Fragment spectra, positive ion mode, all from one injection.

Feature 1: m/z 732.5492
57.070:34[C4H9+] 67.054:28[C5H7+] 69.069:26[C5H9+] 71.086:39[C5H11+] 81.069:53[C6H9+] 83.086:25[C6H11+] 85.100:38[C6H13+] 95.085:49[C7H11+] 97.102:43[C7H13+] 109.102:31[C8H13+] 111.116:21[C8H15+] 591.528:100 592.545:49[C34H75NO4P+ loss of C6H4O4] 593.538:18
Interpretation: PE 35:1, C40H78NO8P, [M+H]+; phosphatidylethanolamine by its class-specific fragments. Only the total of carbons and double bonds is known. Elutes at 4.4 min.

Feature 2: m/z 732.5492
83.087:2 89.059:3 95.087:3 297.083:2 449.785:3 505.073:3 523.092:2 591.532:100[C38H71O4+ loss of C2H8NO4P] 592.537:36 593.535:11 594.534:2 658.025:2 724.889:2 732.552:85[precursor]
Interpretation: Lipid: PE 35:1 (C40H78NO8P, [M+H]+). Elutes at 4.4 min.

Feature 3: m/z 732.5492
55.055:3 69.069:4 71.085:3 81.071:4 89.059:2 97.102:4[C7H13+] 133.086:2 243.165:2 252.168:2 591.533:100[C38H71O4+ loss of C2H8NO4P] 592.536:48 593.539:12 594.541:3 732.547:7[precursor]
Interpretation: Level 3: PE 35:1 | C40H78NO8P | [M+H]+. Elutes at 4.4 min.

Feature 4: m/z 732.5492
57.075:2 83.084:2 85.104:2 95.086:1 97.099:3 313.297:2 325.266:2 353.297:2 465.315:1 591.534:100[C38H71O4+ loss of C2H8NO4P] 592.534:32 593.538:15 594.545:2 732.553:4[precursor]
Interpretation: Fragments are those of a phosphatidylethanolamine. Mass fits PE 35:1, C40H78NO8P, as [M+H]+. Elutes at 4.5 min.

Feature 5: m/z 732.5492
71.085:4[C5H11+] 83.081:2 93.069:2 99.119:3 123.116:3 239.231:4 282.273:2 353.309:3 591.534:100[C38H71O4+ loss of C2H8NO4P] 591.615:3 592.541:26[C34H75NO4P+ loss of C6H4O4] 693.483:2 718.530:2 732.554:88[precursor]
Interpretation: [M+H]+ of PE 35:1, C40H78NO8P (rule-based lipid annotation). Only the total of carbons and double bonds is known. Elutes at 4.5 min.

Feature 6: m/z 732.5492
57.071:56[C4H9+] 67.055:19[C5H7+] 69.070:100[C5H9+] 71.086:57[C5H11+] 81.070:31[C6H9+] 83.086:74[C6H11+] 85.101:38[C6H13+] 95.086:34[C7H11+] 97.101:30[C7H13+] 109.103:25 111.115:16 135.117:16[C10H15+] 591.536:69[C38H71O4+ loss of C2H8NO4P] 592.537:51[C34H75NO4P+ loss of C6H4O4]
Interpretation: Level 3: PE 35:1 | C40H78NO8P | [M+H]+. Sum composition; the individual chains are not resolved. Elutes at 4.5 min.

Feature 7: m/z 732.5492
55.052:2 81.070:4[C6H9+] 124.013:2 135.114:3 322.315:3 407.325:1 454.286:2 591.533:80[C38H71O4+ loss of C2H8NO4P] 592.255:2 592.537:30 593.537:5 594.540:3 595.594:2 732.551:100[precursor]
Interpretation: phosphatidylethanolamine; PE 35:1; C40H78NO8P; [M+H]+. Elutes at 4.5 min.

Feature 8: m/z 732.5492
69.069:2 81.072:3 93.066:3 109.100:3 167.179:2 322.306:2 354.305:2 436.280:2 437.286:2 591.534:100[C38H71O4+ loss of C2H8NO4P] 591.611:2 592.537:54[C34H75NO4P+ loss of C6H4O4] 593.538:11 732.548:6[precursor]
Interpretation: Fragments are those of a phosphatidylethanolamine. Mass fits PE 35:1, C40H78NO8P, as [M+H]+. Elutes at 4.5 min.

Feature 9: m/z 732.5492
67.053:3 69.066:2 95.086:3 218.924:2 251.229:2 297.870:3 309.296:2 322.311:3 353.307:5 483.336:3 591.534:100[C38H71O4+ loss of C2H8NO4P] 592.535:52 593.539:18 732.553:6[precursor]
Interpretation: Lipid: PE 35:1 (C40H78NO8P, [M+H]+). Elutes at 4.6 min.

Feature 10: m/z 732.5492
57.069:5[C4H9+] 67.052:2 83.087:3 121.073:3 135.117:3 278.856:5 313.268:2 455.279:2 500.181:3 591.531:91[C38H71O4+ loss of C2H8NO4P] 592.535:34 593.545:6 653.048:2 732.553:100[precursor]
Interpretation: [M+H]+ of PE 35:1, C40H78NO8P (rule-based lipid annotation). Sum composition; the individual chains are not resolved. Elutes at 4.6 min.

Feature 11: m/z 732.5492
57.069:3 71.081:2 81.069:4 85.102:7[C6H13+] 95.083:3 109.100:5[C8H13+] 223.151:2 325.278:2 591.534:100[C38H71O4+ loss of C2H8NO4P] 591.670:2 592.536:55 593.535:18 594.542:5 732.545:5[precursor]
Interpretation: PE 35:1, C40H78NO8P, [M+H]+; phosphatidylethanolamine by its class-specific fragments. Sum composition; the individual chains are not resolved. Elutes at 4.6 min.

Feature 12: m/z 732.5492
85.104:3 109.101:5[C8H13+] 137.131:3 239.242:2 447.309:2 591.531:90[C38H71O4+ loss of C2H8NO4P] 591.847:3 592.535:33 592.627:2 593.537:8 593.605:3 672.303:3 728.061:4 732.551:100[precursor]
Interpretation: Lipid: PE 35:1 (C40H78NO8P, [M+H]+). Only the total of carbons and double bonds is known. Elutes at 4.6 min.

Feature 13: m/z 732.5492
57.069:3 71.086:4 101.076:4 135.115:2 149.130:3 279.272:2 282.278:2 436.270:2 543.216:2 591.534:100[C38H71O4+ loss of C2H8NO4P] 592.539:48 593.534:11 594.564:2 732.551:6[precursor]
Interpretation: Fragments are those of a phosphatidylethanolamine. Mass fits PE 35:1, C40H78NO8P, as [M+H]+. Elutes at 4.6 min.

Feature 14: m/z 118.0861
58.065:6[C3H8N+ loss of C2H4O2] 59.073:7 59.919:1 89.035:3 93.071:2 94.039:1 104.051:1 118.086:100[precursor]
Interpretation: Composition C5H12NO2+; not identified further. Likely class: Carboxylic acids and derivatives. Elutes at 4.7 min.

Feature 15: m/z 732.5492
67.056:4 81.073:1 85.101:7[C6H13+] 135.113:2 294.274:2 323.311:2 419.265:3 591.531:79[C38H71O4+ loss of C2H8NO4P] 592.535:41 592.990:2 593.536:7 593.561:5 669.329:3 732.553:100[precursor]
Interpretation: Lipid: PE 35:1 (C40H78NO8P, [M+H]+). Elutes at 4.7 min.

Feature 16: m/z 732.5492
57.070:3 67.054:3 81.068:5 111.116:2 123.116:3 219.208:2 313.275:3 323.323:2 591.534:100[C38H71O4+ loss of C2H8NO4P] 591.600:3 592.537:48 593.540:10 594.536:3 732.556:2[precursor]
Interpretation: PE 35:1, C40H78NO8P, [M+H]+; phosphatidylethanolamine by its class-specific fragments. Only the total of carbons and double bonds is known. Elutes at 4.7 min.

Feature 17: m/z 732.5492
57.070:2 71.085:3 95.086:3 121.101:2 282.277:2 538.239:2 591.531:100[C38H71O4+ loss of C2H8NO4P] 591.642:2 592.541:29[C34H75NO4P+ loss of C6H4O4] 593.538:4 593.563:3 594.550:2 706.872:2 732.550:82[precursor]
Interpretation: PE 35:1, C40H78NO8P, [M+H]+; phosphatidylethanolamine by its class-specific fragments. Sum composition; the individual chains are not resolved. Elutes at 4.7 min.

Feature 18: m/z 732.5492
57.072:2 83.085:2 85.101:2 95.086:3 109.102:3 126.105:2 322.308:2 353.305:2 436.284:2 591.535:100[C38H71O4+ loss of C2H8NO4P] 592.536:52 593.535:13 594.539:2 732.552:5[precursor]
Interpretation: Lipid: PE 35:1 (C40H78NO8P, [M+H]+). Only the total of carbons and double bonds is known. Elutes at 4.7 min.

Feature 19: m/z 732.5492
57.071:52[C4H9+] 67.054:22[C5H7+] 69.071:58[C5H9+] 71.086:78[C5H11+] 81.071:60[C6H9+] 83.088:20 85.103:34 95.086:60[C7H11+] 97.102:41[C7H13+] 109.103:66[C8H13+] 251.235:20[C17H31O+] 322.307:21[C21H40NO+] 591.535:100[C38H71O4+ loss of C2H8NO4P] 592.536:68[C34H75NO4P+ loss of C6H4O4]
Interpretation: Lipid: PE 35:1 (C40H78NO8P, [M+H]+). Elutes at 4.7 min.

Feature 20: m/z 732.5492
71.082:2 83.086:3 279.268:3[C19H35O+] 436.271:4 495.521:1 591.531:82[C38H71O4+ loss of C2H8NO4P] 592.538:41[C34H75NO4P+ loss of C6H4O4] 593.554:5[C38H73O4+ loss of C2H6NO4P] 594.533:2 676.432:6 728.568:2 728.821:1 732.548:100[precursor]
Interpretation: phosphatidylethanolamine; PE 35:1; C40H78NO8P; [M+H]+. Elutes at 4.7 min.

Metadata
Instrument: 6545 Quadrupole Time-of-Flight (Agilent)
Preparation in this study: Fungi grown on solid agar plates, extracted with EtOAc, analysed by LC-MS on an Agilent 6545 Q-TOF in positive mode.
Study design: Comparative GNPS molecular networking of extracts from many co-isolated fish gut-derived fungi guided discovery of scopularide lipodepsipeptides. This dataset includes extracts of Scopulariopsis sp. CMB-F115 and medium blanks.
Run type: medium control
Study: CMB-F115 Scopulariopsis Lipodepsipeptides
